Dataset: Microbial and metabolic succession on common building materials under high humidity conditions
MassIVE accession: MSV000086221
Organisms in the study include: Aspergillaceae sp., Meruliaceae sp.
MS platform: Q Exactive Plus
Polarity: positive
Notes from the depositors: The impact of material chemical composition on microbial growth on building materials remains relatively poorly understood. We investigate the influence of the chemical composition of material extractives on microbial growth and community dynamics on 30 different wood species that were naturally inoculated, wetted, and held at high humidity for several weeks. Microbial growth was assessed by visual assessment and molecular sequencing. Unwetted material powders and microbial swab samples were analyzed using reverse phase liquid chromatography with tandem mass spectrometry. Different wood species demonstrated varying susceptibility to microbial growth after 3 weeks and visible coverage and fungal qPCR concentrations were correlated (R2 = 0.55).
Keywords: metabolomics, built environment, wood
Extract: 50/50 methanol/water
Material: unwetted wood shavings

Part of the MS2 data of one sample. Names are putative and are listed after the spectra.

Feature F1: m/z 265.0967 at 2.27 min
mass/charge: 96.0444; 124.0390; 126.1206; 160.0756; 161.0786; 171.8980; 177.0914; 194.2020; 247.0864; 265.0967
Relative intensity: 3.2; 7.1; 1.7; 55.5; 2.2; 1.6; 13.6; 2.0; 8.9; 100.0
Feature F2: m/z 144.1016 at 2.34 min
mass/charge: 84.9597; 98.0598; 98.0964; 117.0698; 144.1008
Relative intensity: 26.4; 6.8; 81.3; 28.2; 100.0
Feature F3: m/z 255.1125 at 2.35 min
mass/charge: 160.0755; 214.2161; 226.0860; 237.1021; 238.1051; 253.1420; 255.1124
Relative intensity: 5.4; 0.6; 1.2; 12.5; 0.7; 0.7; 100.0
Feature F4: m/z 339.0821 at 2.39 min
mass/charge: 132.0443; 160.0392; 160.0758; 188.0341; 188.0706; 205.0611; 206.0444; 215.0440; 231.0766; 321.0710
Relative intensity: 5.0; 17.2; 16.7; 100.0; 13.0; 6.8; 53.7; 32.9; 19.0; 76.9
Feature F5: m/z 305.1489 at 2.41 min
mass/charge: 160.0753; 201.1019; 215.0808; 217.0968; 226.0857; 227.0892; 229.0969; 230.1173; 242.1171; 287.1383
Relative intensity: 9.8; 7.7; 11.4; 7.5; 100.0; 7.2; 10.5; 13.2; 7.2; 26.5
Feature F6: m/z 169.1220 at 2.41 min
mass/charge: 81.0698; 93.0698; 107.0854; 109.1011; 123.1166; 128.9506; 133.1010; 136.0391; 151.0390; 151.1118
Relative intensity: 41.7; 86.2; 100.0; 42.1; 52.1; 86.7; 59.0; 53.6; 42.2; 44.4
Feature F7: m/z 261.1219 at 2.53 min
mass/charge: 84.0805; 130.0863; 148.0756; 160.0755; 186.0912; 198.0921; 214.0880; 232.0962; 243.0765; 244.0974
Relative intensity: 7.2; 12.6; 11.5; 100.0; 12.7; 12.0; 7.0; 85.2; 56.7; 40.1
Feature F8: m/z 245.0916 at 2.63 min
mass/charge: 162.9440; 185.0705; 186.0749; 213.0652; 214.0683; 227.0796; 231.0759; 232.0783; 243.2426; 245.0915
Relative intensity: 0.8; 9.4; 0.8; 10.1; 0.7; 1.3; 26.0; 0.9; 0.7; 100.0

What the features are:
F1 (265.0967): C16H13N2O2+; most likely C16H12N2O2 as [M+H]+. No structure assigned. Likely class: Quinolines and derivatives.
Peak formulas, by exact mass: 265.0967 = precursor; 247.0864 = C16H11N2O+ (loss of H2O); 160.0756 = C10H10NO+; 124.0390 = C6H6NO2+; 96.0444 = C5H6NO+
Chance of each structure for C16H12N2O2 [M+H]+: O=C(OCc1ccc2ccccc2n1)c1ccccn1 (in silico) (15%); O=C(OCc1ccc2ccccc2n1)c1cccnc1 (in silico) (5%); none of these (80%)
F2 (144.1016): Composition C7H14NO2+; not identified further.
Peak formulas, by exact mass: 144.1008 = precursor; 98.0964 = C6H12N+ (loss of CH2O2); 98.0598 = C5H8NO+ (loss of C2H6O)
F3 (255.1125): C15H15N2O2+; most likely C15H14N2O2 as [M+H]+. No structure assigned. (p = 0.73).
Peak formulas, by exact mass: 255.1124 = precursor; 237.1021 = C15H13N2O+ (loss of H2O); 226.0860 = C14H12NO2+ (loss of CH3N); 160.0755 = C10H10NO+ (loss of C5H5NO)
F4 (339.0821): Tentative composition C14H15N2O8+.
Peak formulas, by exact mass: 321.0710 = C14H13N2O7+ (loss of H2O); 231.0766 = C12H11N2O3+; 215.0440 = C11H7N2O3+; 206.0444 = C10H8NO4+; 205.0611 = C10H9N2O3+; 188.0706 = C11H10NO2+; 188.0341 = C10H6NO3+; 160.0758 = C10H10NO+; 160.0392 = C9H6NO2+; 132.0443 = C8H6NO+
F5 (305.1489): C16H21N2O4+; most likely C16H20N2O4 as [M+H]+. No structure assigned. (p = 0.96).
Peak formulas, by exact mass: 287.1383 = C16H19N2O3+ (loss of H2O); 242.1171 = C15H16NO2+ (loss of CH5NO2); 230.1173 = C14H16NO2+ (loss of C2H5NO2); 229.0969 = C13H13N2O2+ (loss of C3H8O2); 226.0857 = C14H12NO2+ (loss of C2H9NO2); 217.0968 = C12H13N2O2+ (loss of C4H8O2); 215.0808 = C12H11N2O2+ (loss of C4H10O2); 201.1019 = C12H13N2O+; 160.0753 = C10H10NO+
F6 (169.1220): C10H17O2+; most likely C10H16O2 as [M+H]+. No structure assigned.
Peak formulas, by exact mass: 151.1118 = C10H15O+ (loss of H2O); 133.1010 = C10H13+ (loss of 2 H2O); 123.1166 = C9H15+ (loss of CH2O2); 109.1011 = C8H13+ (loss of C2H4O2); 107.0854 = C8H11+ (loss of C2H6O2); 93.0698 = C7H9+ (loss of C3H8O2); 81.0698 = C6H9+ (loss of C4H8O2)
F7 (261.1219): C14H17N2O3+; most likely C14H16N2O3 as [M+H]+. No structure assigned. Likely class: Harmala alkaloids. (p = 0.90).
Peak formulas, by exact mass: 244.0974 = C14H14NO3+ (loss of NH3); 232.0962 = C13H14NO3+ (loss of CH3N); 186.0912 = C12H12NO+ (loss of C2H5NO2); 160.0755 = C10H10NO+; 148.0756 = C9H10NO+; 130.0863 = C6H12NO2+; 84.0805 = C5H10N+
Chance of each structure for C14H16N2O3 [M+H]+: O=C(O)CCC1NCCc2c1[nH]c1ccc(O)cc21 (in silico) (15%); COC(=O)C1(C)NCCc2c1[nH]c1ccc(O)cc21 (5%); none of these (80%)
F8 (245.0916): C13H13N2O3+; most likely C13H12N2O3 as [M+H]+. No structure assigned.
Peak formulas, by exact mass: 245.0915 = precursor; 231.0759 = C12H11N2O3+ (loss of CH2); 213.0652 = C12H9N2O2+ (loss of CH4O); 185.0705 = C11H9N2O+ (loss of C2H4O2)
